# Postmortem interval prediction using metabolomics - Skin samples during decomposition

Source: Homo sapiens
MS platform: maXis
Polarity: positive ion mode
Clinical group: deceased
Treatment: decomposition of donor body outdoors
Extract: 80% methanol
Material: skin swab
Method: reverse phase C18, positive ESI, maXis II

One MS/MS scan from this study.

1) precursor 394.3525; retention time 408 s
peaks = [(379.334,4),(378.333,26),(378.271,5),(377.327,100,"C22H41N4O+"),(377.238,4),(334.310,4),(333.302,10,"C20H37N4+"),(285.263,4),(271.271,4),(195.124,48,"C9H15N4O+"),(151.091,4),(151.071,4),(130.074,4),(105.071,5,"C8H9+")]
Result: Formula only (level 4): C22H43N5O, [M+H]+.
